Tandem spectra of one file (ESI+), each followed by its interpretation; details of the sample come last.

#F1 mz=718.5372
577.5197[1000] (C37H69O4+ loss of C2H8NO4P),578.5233[454],579.5267[105],265.2535[84] (C18H33O+),239.2373[80] (C16H31O+),103.0757[61] (C5H11O2+),308.2952[44] (C20H38NO+),89.0599[42],575.5034[39],117.0912[33],339.2902[31],99.0804[27],101.0600[27],95.0857[26],313.2739[26],59.0491[25],115.0751[23],247.2433[23],266.2555[22],83.0857[22],81.0692[21]
Call: C39H77NO8P+; most likely C39H76NO8P as [M+H]+. No structure assigned. Class: Glycerophospholipids. It comes off at 1615 s.

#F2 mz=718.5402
577.5200[1000] (C37H69O4+ loss of C2H8NO4P),578.5234[435],579.5265[110],265.2531[80] (C18H33O+),239.2379[70] (C16H31O+),117.0915[47] (C6H13O2+),103.0755[47] (C5H11O2+),89.0597[42],308.2953[42] (C20H38NO+),95.0857[36],575.5038[35],59.0491[34],339.2895[29],101.0598[25],83.0858[24],87.0440[23],99.0810[23],115.0757[22],576.5096[21],313.2740[20]
Call: C39H77NO8P+; most likely C39H76NO8P as [M+H]+. No structure assigned. Class: Glycerophospholipids. It comes off at 1661 s.

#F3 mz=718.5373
577.5195[1000] (C37H69O4+ loss of C2H8NO4P),578.5226[444],579.5267[102],265.2533[78] (C18H33O+),239.2371[72] (C16H31O+),103.0755[55] (C5H11O2+),117.0910[47] (C6H13O2+),89.0598[41],308.2957[40],575.5024[35],101.0599[34],115.0753[33],313.2741[33],59.0490[33],339.2896[32],95.0852[31],109.1014[22],99.0806[21],83.0859[21],81.0702[21]
Call: C39H77NO8P+; most likely C39H76NO8P as [M+H]+. No structure assigned. Class: Glycerophospholipids. It comes off at 1664 s.

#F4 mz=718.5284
577.5197[1000] (C37H69O4+ loss of C2H8NO4P),578.5232[434],579.5266[104],239.2370[81] (C16H31O+),265.2532[72] (C18H33O+),103.0755[56] (C5H11O2+),117.0914[46] (C6H13O2+),89.0597[45],308.2948[40],575.5042[39],59.0490[34],101.0597[33],95.0854[31],339.2910[29],73.0283[28],87.0440[27],115.0756[25],313.2745[24],83.0859[21]
Call: C39H77NO8P+; most likely C39H76NO8P as [M+H]+. No structure assigned. Class: Glycerophospholipids. It comes off at 1673 s.

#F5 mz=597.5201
115.0868[1000] (C5H11N2O+),351.3004[571] (C21H39N2O2+),103.0752[522] (C5H11O2+),59.0492[469] (C3H7O+),89.0600[431],369.3121[420] (C21H41N2O3+),115.0756[377] (C6H11O2+),101.0595[354] (C5H9O2+),99.0811[300] (C6H11O+),117.0913[294],87.0437[273] (C4H7O2+),73.0279[245] (C3H5O2+),352.2855[245] (C21H38NO3+),333.2905[204],352.3038[202],81.0314[153],597.5242[149] (precursor),370.3134[146],85.0648[139] (C5H9O+),70.0646[115] (C4H8N+),353.2866[115],323.2713[105],97.0645[92] (C6H9O+),101.0961[89] (C6H13O+),57.0339[88] (C3H5O+),387.3216[81] (C21H43N2O4+),87.0810[80] (C5H11O+),219.1580[80] (C11H23O4+)
Call: C35H69N2O5+; most likely C35H68N2O5 as [M+H]+. No structure assigned. Class: Carboxylic acids and derivatives. It comes off at 1787 s.

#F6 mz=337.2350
337.2371[1000] (precursor),69.0694[308] (C5H9+),83.0859[248] (C6H11+),109.1011[217] (C8H13+),308.8980[215],111.1173[189] (C8H15+),97.1001[147] (C7H13+),295.2104[144],107.0860[138] (C8H11+),296.3321[117],245.1738[115] (C13H25O4+ loss of C5H9Na),313.2215[112],135.1179[108] (C10H15+),125.0959[106] (C8H13O+),125.1334[106] (C9H17+),311.1927[106],335.1052[104],202.1232[95],303.1826[93],230.1715[91],95.0841[87],137.0470[83],157.0990[81],81.0686[79],95.0509[79] (C6H7O+),198.9946[79],71.0837[78],121.1015[78] (C9H13+)
Call: Composition C18H34NaO4+; not identified further. Another ion of the same compound would help confirm this. It comes off at 1798 s.

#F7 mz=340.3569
340.3584[1000] (precursor),88.0759[54] (C4H10NO+),102.0917[32] (C5H12NO+),69.0693[15] (C5H9+),95.0849[11] (C7H11+),116.1078[10] (C6H14NO+),97.1016[9] (C7H13+),186.1860[9] (C11H24NO+ loss of C11H22),200.2007[8] (C12H26NO+ loss of C10H20),299.0612[8],74.0611[8] (C3H8NO+),85.0994[8] (C6H13+),242.2498[8] (C15H32NO+ loss of C7H14),301.1422[8],139.9875[7],123.1169[7] (C9H15+),338.2869[6],111.1164[6] (C8H15+)
Call: C22H46NO+; most likely C22H45NO as [M+H]+. No structure assigned. Class: Fatty Acyls. It comes off at 1923 s.
Structure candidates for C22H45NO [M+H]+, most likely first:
- Docosanamide, CCCCCCCCCCCCCCCCCCCCCC(N)=O 0.49
- amylamine-C17:0, CCCCCCCCCCCCCCCCC(=O)NCCCCC 0.04
- N-decyldodecanamide, CCCCCCCCCCCC(=O)NCCCCCCCCCC 0.04
- CCCCCCCCCCCCCCC(=O)NCCCCCCC (in silico) 0.04
- other 0.39

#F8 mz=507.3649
507.3659[1000] (precursor),195.0997[682],313.2745[386] (C19H37O3+ loss of C9H15NaO3),251.1253[153],314.2775[101],406.3465[88],196.1030[76],335.2554[44],407.3497[40],229.1443[36] (C12H21O4+),252.1301[34],420.3636[34],421.3653[28] (C25H50NaO3+ loss of C3H2O3),448.3941[25],109.1014[23],434.3746[22],392.3339[19],85.1013[18],315.2777[17],257.2466[16],81.0696[16],95.0865[15]
Call: Ion formula probably C28H52NaO6+. It comes off at 2244 s.

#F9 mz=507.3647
507.3659[1000] (precursor),195.0994[716] (C9H16NaO3+),313.2738[341] (C19H37O3+ loss of C9H15NaO3),251.1256[149],406.3463[114],196.1028[92],314.2772[83],335.2557[50],229.1418[33],420.3632[32],448.3967[23],421.3682[22],257.2479[21],252.1286[19],434.3794[17],392.3298[16]
Call: Ion formula probably C28H52NaO6+. It comes off at 2246 s.

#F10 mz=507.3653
507.3657[1000] (precursor),195.0995[687] (C9H16NaO3+),313.2738[342] (C19H37O3+ loss of C9H15NaO3),251.1256[127],314.2780[68],196.1025[64],406.3472[52],257.2475[41] (C16H33O2+),335.2562[31],448.3950[28],420.3636[19],434.3795[17],229.1451[16],315.2813[16],336.2572[16],81.0690[15],197.1033[15],252.1301[14]
Call: Ion formula probably C28H52NaO6+. It comes off at 2247 s.

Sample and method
MS platform: maXis
Study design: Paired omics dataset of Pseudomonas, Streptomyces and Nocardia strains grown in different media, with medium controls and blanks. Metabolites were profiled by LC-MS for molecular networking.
Run type: blank
Dataset: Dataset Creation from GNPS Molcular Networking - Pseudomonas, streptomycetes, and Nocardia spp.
